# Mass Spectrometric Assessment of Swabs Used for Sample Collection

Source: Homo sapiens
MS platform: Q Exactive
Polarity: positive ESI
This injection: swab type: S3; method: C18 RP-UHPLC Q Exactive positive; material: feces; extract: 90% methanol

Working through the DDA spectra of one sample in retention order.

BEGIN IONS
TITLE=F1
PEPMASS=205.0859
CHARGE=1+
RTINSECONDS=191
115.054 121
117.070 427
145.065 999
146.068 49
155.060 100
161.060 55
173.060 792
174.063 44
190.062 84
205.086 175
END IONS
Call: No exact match. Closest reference: Sinapyl alcohol, COc1cc(C=CCO)cc(OC)c1O ([M+H-H2O]+ 193.0859), shifted by +12.0000 (+C). Ion formula C12H13O3+.
Peak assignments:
- 205.086 C12H13O3+ precursor
- 173.060 C11H9O2+ loss of CH4O
- 161.060 C10H9O2+ loss of C2H4O
- 145.065 C10H9O+ loss of C2H4O2
- 117.070 C9H9+ loss of C3H4O3
- 115.054 C9H7+ loss of C3H6O3

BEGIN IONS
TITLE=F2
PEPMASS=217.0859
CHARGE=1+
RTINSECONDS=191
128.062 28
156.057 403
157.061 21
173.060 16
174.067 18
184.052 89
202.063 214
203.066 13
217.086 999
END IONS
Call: The ion is C13H13O3+.
Peak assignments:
- 217.086 C13H13O3+ precursor
- 202.063 C12H10O3+•
- 184.052 C12H8O2+•
- 156.057 C11H8O+•

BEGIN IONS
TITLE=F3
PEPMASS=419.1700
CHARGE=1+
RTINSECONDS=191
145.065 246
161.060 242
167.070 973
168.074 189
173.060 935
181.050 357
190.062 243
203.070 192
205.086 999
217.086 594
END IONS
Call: [M+H]+ of C22H26O8: syringaresinol, COc1cc(C2OCC3C(c4cc(OC)c(O)c(OC)c4)OCC23)cc(OC)c1O, or an isomer much like it.
Chance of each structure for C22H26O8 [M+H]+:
- syringaresinol, COc1cc(C2OCC3C(c4cc(OC)c(O)c(OC)c4)OCC23)cc(OC)c1O 49%
- COc1cc(O)cc(OC)c1C1OCC2C(c3c(OC)cc(O)cc3OC)OCC12 4%
- something else 47%
Peak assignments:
- 217.086 C13H13O3+
- 205.086 C12H13O3+
- 203.070 C12H11O3+
- 190.062 C11H10O3+•
- 181.050 C9H9O4+
- 173.060 C11H9O2+
- 167.070 C9H11O3+
- 161.060 C10H9O2+
- 145.065 C10H9O+

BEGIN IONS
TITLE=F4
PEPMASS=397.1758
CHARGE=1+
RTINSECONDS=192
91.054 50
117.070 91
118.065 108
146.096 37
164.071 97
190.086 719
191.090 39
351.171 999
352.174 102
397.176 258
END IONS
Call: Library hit: Benazeprilat; C22H24N2O5; [M+H]+; c12ccccc1CCC(NC(CCc1ccccc1)C(=O)O)C(=O)N2CC(=O)O.
Peak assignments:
- 397.176 C22H25N2O5+ precursor
- 351.171 C21H23N2O3+ loss of CH2O2
- 190.086 C11H12NO2+
- 164.071 C9H10NO2+
- 146.096 C10H12N+
- 118.065 C8H8N+
- 117.070 C9H9+
- 91.054 C7H7+ benzyl/tropylium

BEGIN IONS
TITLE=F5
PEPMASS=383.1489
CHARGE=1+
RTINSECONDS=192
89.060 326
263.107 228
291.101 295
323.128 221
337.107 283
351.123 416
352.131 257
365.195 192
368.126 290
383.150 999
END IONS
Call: The ion is C22H23O6+.
Peak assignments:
- 383.150 C22H23O6+ precursor
- 368.126 C21H20O6+•
- 352.131 C21H20O5+•
- 351.123 C21H19O5+ loss of CH4O
- 337.107 C20H17O5+ loss of C2H6O
- 323.128 C20H19O4+ loss of C2H4O2
- 291.101 C19H15O3+ loss of C3H8O3
- 263.107 C18H15O2+
